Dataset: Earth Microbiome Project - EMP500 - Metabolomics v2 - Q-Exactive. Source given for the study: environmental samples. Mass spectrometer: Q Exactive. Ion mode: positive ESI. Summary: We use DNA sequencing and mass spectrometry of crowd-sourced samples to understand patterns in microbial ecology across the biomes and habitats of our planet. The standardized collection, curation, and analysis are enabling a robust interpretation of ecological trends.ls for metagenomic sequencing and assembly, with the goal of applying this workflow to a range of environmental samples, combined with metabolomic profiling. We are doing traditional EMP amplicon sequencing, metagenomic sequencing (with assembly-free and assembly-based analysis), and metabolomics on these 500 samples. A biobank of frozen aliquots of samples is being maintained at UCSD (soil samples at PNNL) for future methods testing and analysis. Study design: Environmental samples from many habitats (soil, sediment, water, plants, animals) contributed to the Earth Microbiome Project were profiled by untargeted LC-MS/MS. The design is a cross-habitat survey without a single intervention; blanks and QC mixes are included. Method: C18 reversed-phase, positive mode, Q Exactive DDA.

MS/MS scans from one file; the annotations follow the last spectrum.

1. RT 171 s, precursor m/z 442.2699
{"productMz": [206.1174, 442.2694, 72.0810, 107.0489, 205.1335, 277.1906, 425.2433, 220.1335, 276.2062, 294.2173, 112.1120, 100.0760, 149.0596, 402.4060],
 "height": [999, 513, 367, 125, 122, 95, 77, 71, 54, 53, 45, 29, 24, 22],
 "ion": ["C12H16NO2+", "precursor", "C4H10N+", "C7H7O+", "C12H17N2O+", "C16H25N2O2+", "C25H33N2O4+", "C13H18NO2+", "C16H26N3O+", "C16H28N3O2+", "C7H14N+", "", "", ""]}
2. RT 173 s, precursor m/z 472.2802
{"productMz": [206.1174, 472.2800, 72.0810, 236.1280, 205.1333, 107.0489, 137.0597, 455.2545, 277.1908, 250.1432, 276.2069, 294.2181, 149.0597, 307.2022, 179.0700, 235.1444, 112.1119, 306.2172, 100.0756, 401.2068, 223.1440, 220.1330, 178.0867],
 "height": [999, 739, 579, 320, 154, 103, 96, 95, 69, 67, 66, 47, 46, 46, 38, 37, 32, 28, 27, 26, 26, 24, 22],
 "ion": ["C12H16NO2+", "precursor", "C4H10N+", "C13H18NO3+", "C12H17N2O+", "C7H7O+", "C8H9O2+", "C26H35N2O5+", "C16H25N2O2+", "C14H20NO3+", "C16H26N3O+", "C16H28N3O2+", "C9H9O2+", "C17H27N2O3+", "", "", "", "", "", "", "", "", ""]}
3. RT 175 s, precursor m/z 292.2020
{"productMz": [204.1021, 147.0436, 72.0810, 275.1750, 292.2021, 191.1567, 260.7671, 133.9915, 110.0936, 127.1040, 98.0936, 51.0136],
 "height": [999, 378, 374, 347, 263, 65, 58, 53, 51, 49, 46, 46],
 "ion": ["C12H14NO2+", "C9H7O2+", "C4H10N+", "C16H23N2O2+", "precursor", "", "", "", "", "", "", ""]}
4. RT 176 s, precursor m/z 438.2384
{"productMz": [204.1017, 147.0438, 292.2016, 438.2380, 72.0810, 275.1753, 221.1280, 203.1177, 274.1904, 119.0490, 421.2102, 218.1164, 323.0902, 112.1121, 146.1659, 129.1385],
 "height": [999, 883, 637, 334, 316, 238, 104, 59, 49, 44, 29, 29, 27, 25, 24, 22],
 "ion": ["C12H14NO2+", "C9H7O2+", "C16H26N3O2+", "precursor", "C4H10N+", "C16H23N2O2+", "C12H17N2O2+", "C12H15N2O+", "C16H24N3O+", "C8H7O+", "", "", "", "", "C7H20N3+", "C7H17N2+"]}
5. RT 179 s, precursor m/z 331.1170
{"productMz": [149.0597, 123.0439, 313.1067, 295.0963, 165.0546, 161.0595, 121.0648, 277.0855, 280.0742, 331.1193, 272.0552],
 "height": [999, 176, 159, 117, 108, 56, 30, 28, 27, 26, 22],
 "ion": ["C9H9O2+", "C7H7O2+", "C18H17O5+", "C18H15O4+", "C9H9O3+", "C10H9O2+", "", "", "", "precursor", ""]}
6. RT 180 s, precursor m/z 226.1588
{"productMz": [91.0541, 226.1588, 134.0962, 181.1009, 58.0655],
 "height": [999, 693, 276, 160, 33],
 "ion": ["C7H7+", "precursor", "C9H12N+", "C14H13+", ""]}
7. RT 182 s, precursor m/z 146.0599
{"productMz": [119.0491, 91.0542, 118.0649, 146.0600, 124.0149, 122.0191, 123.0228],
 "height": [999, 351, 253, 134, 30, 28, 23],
 "ion": ["C8H7O+", "C7H7+", "C8H8N+", "precursor", "", "", ""]}
8. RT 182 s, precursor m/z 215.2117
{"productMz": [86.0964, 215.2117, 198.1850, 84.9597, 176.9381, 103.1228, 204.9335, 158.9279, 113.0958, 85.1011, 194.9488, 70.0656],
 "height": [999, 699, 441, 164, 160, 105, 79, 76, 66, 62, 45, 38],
 "ion": ["C5H12N+", "precursor", "C12H24NO+", "", "", "C5H15N2+", "", "", "C7H13O+", "C6H13+", "", ""]}
9. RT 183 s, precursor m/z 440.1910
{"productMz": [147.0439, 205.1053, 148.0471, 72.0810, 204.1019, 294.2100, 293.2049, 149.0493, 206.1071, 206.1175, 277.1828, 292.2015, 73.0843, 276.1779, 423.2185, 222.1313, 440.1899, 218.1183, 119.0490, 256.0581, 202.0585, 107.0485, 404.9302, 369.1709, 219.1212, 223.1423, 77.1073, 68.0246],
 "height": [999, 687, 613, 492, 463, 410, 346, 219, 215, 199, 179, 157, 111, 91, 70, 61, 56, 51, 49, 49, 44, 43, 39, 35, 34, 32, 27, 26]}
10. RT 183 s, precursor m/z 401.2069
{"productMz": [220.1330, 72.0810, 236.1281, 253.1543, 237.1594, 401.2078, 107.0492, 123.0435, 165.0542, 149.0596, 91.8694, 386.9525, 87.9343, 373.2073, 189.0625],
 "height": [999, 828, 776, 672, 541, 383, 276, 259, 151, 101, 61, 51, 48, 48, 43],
 "ion": ["C13H18NO2+", "C4H10N+", "C13H18NO3+", "C13H21N2O3+", "C13H21N2O2+", "precursor", "C7H7O+", "C7H7O2+", "C9H9O3+", "C9H9O2+", "", "", "", "", ""]}
11. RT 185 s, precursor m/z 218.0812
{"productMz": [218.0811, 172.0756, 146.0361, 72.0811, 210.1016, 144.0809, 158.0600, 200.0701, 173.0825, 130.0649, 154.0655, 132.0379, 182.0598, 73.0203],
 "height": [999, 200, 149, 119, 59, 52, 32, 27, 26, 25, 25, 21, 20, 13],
 "ion": ["precursor", "C11H10NO+", "C9H6O2+•", "", "", "C10H10N+", "C10H8NO+", "C12H10NO2+", "C11H11NO+•", "C9H8N+", "C11H8N+", "", "C12H8NO+", ""]}
12. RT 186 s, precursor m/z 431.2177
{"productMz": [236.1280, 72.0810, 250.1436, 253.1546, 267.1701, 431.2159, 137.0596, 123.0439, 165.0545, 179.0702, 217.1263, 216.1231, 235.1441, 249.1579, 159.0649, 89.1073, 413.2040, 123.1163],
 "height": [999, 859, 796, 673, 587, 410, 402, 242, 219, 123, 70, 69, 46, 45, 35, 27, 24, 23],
 "ion": ["C13H18NO3+", "C4H10N+", "C14H20NO3+", "C13H21N2O3+", "C14H23N2O3+", "precursor", "C8H9O2+", "C7H7O2+", "C9H9O3+", "C10H11O3+", "", "C10H18NO4+", "C13H19N2O2+", "", "", "", "", ""]}
13. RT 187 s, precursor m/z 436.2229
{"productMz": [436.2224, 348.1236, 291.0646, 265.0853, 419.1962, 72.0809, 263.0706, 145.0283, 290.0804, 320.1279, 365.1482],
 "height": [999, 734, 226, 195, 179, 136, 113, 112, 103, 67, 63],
 "ion": ["precursor", "C21H18NO4+", "C18H11O4+", "C17H13O3+", "C25H27N2O4+", "C4H10N+", "C17H11O3+", "C9H5O2+", "C18H12NO3+", "C20H18NO3+", ""]}
14. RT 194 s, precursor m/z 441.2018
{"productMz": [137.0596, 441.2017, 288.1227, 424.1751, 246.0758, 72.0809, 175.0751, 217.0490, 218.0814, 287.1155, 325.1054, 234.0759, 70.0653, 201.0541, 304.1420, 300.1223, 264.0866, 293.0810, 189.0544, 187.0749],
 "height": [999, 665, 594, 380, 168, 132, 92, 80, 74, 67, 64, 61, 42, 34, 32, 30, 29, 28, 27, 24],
 "ion": ["C8H9O2+", "precursor", "C16H18NO4+", "C24H26NO6+", "C13H12NO4+", "C4H10N+", "C11H11O2+", "C12H9O4+", "C12H12NO3+", "", "", "C12H12NO4+", "C4H8N+", "", "", "", "", "", "", ""]}
15. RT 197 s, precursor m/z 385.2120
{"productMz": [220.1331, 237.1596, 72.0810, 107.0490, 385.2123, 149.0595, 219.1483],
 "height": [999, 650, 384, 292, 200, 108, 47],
 "ion": ["C13H18NO2+", "C13H21N2O2+", "C4H10N+", "C7H7O+", "precursor", "C9H9O2+", "C13H19N2O+"]}
16. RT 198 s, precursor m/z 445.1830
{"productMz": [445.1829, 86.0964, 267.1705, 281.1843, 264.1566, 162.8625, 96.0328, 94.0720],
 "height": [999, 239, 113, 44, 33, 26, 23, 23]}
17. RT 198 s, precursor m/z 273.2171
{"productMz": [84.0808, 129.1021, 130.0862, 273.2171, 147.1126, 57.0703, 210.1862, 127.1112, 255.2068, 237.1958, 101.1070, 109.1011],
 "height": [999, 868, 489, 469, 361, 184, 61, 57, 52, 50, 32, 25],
 "ion": ["C5H10N+", "C6H13N2O+", "C6H12NO2+ (piece *C(CCCCN)C(=O)O)", "precursor", "C6H15N2O2+ (piece *NC(CCCCN)C(=O)O)", "C4H9+ (piece *CCCC)", "", "C8H15O+ (piece *C(=O)CCCCCCC)", "C14H27N2O2+", "C14H25N2O+", "C5H13N2+", "C8H13+"]}
18. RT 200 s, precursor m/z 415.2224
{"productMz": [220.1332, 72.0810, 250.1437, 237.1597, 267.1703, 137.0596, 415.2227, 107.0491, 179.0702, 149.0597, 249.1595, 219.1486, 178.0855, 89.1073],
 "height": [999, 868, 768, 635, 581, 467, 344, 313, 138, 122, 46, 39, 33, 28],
 "ion": ["C13H18NO2+", "C4H10N+", "C14H20NO3+", "C13H21N2O2+", "C14H23N2O3+", "C8H9O2+", "precursor", "C7H7O+", "C10H11O3+", "C9H9O2+", "C14H21N2O2+", "", "", ""]}
19. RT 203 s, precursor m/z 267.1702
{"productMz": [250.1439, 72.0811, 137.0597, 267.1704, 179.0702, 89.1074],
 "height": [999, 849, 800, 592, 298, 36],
 "ion": ["C14H20NO3+", "C4H10N+", "C8H9O2+", "precursor", "C10H11O3+", ""]}
20. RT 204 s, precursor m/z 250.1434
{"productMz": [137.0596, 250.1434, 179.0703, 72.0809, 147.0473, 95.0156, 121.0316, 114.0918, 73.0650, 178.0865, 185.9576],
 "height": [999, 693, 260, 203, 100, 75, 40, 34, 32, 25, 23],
 "ion": ["C8H9O2+", "precursor", "C10H11O3+", "C4H10N+", "", "", "", "", "", "", ""]}

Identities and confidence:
1 (442.2699): Ion C25H36N3O4+, likely [M+H]+ of C25H35N3O4; structure open.
Structure candidates for C25H35N3O4 [M+H]+, most likely first: NCCCCN(CCCNC(=O)CCc1ccc(O)cc1)C(=O)CCc1ccc(O)cc1 (in silico), p=0.17; O=C(CCc1ccc(O)cc1)NCCCCNCCCNC(=O)CCc1ccc(O)cc1 (in silico), p=0.03; not listed, p=0.80
2 (472.2802): Ion C26H38N3O5+, likely [M+H]+ of C26H37N3O5; structure open.
Structure candidates for C26H37N3O5 [M+H]+, most likely first: COc1cc(CCC(=O)NCCCN(CCCCN)C(=O)CCc2ccc(O)cc2)ccc1O (in silico), p=0.12; COc1cc(CCC(=O)N(CCCCN)CCCNC(=O)CCc2ccc(O)cc2)ccc1O (in silico), p=0.05; not listed, p=0.83
3 (292.2020): Ion formula C16H26N3O2+; adduct and structure open.
4 (438.2384): Tentative: Dicoumaroyl Spermidine (C25H31N3O4, [M+H]+), O=C(C=Cc1ccc(O)cc1)NCCCCNCCCNC(=O)C=Cc1ccc(O)cc1, or a close isomer.
5 (331.1170): Ion C18H19O6+, likely [M+H]+ of C18H18O6; structure open.
Structure candidates for C18H18O6 [M+H]+, most likely first: 3,4-bis[(3,4-dihydroxyphenyl)methyl]oxolan-2-one, O=C1OCC(Cc2ccc(O)c(O)c2)C1Cc1ccc(O)c(O)c1, p=0.13; O=C1OCC(Cc2cc(O)cc(O)c2)C1Cc1cc(O)cc(O)c1 (in silico), p=0.06; not listed, p=0.81
6 (226.1588): Ion formula C16H20N+; adduct and structure open. Likely class: Benzene and substituted derivatives.
7 (146.0599): Ion formula C9H8NO+; adduct and structure open.
8 (215.2117): Ion C12H27N2O+, likely [M+H]+ of C12H26N2O; structure open.
9 (440.1910): Unknown.
10 (401.2069): Ion C22H29N2O5+, likely [M+H]+ of C22H28N2O5; structure open.
Structure candidates for C22H28N2O5 [M+H]+, most likely first: O=C(CCc1ccc(O)cc1)NCCCCNC(=O)CCc1ccc(O)c(O)c1 (in silico), p=0.21; not listed, p=0.79
11 (218.0812): Ion C12H12NO3+, likely [M+H]+ of C12H11NO3; structure open.
Structure candidates for C12H11NO3 [M+H]+, most likely first: 3-(2-oxo-1H-quinolin-4-yl)propanoic acid, O=C(O)CCc1cc(=O)[nH]c2ccccc12, p=0.11; not listed, p=0.89
12 (431.2177): Ion C23H31N2O6+, likely [M+H]+ of C23H30N2O6; structure open.
Structure candidates for C23H30N2O6 [M+H]+, most likely first: COc1cc(CCC(=O)NCCCCNC(=O)CCc2ccc(O)c(O)c2)ccc1O (in silico), p=0.20; COc1ccc(CCC(=O)NCCCCNC(=O)CCc2ccc(O)c(O)c2)cc1O (in silico), p=0.03; not listed, p=0.77
13 (436.2229): Ion C25H30N3O4+, likely [M+H]+ of C25H29N3O4; structure open.
Structure candidates for C25H29N3O4 [M+H]+, most likely first: Cadabicine, O=C1C=Cc2ccc(O)c(c2)Oc2ccc(cc2)C=CC(=O)NCCCNCCCCN1, p=0.22; O=C1C=Cc2ccc(cc2)Oc2cc(ccc2O)C=CC(=O)NCCCNCCCCN1 (in silico), p=0.06; not listed, p=0.72
14 (441.2018): Ion formula C24H29N2O6+; adduct and structure open.
15 (385.2120): Ion formula C22H29N2O4+; adduct and structure open.
16 (445.1830): Unknown.
17 (273.2171): [M+H]+, C14H28N2O3, CCCCCCCC(=O)NC(CCCCN)C(=O)O, Lys-C8:0 [level 2]
18 (415.2224): Ion C23H31N2O5+, likely [M+H]+ of C23H30N2O5; structure open. Likely class: Phenols.
Structure candidates for C23H30N2O5 [M+H]+, most likely first: COc1cc(CCC(=O)NCCCCNC(=O)CCc2ccc(O)cc2)ccc1O (in silico), p=0.20; not listed, p=0.80
19 (267.1702): Ion formula C14H23N2O3+; adduct and structure open.
20 (250.1434): Ion formula C14H20NO3+; adduct and structure open.
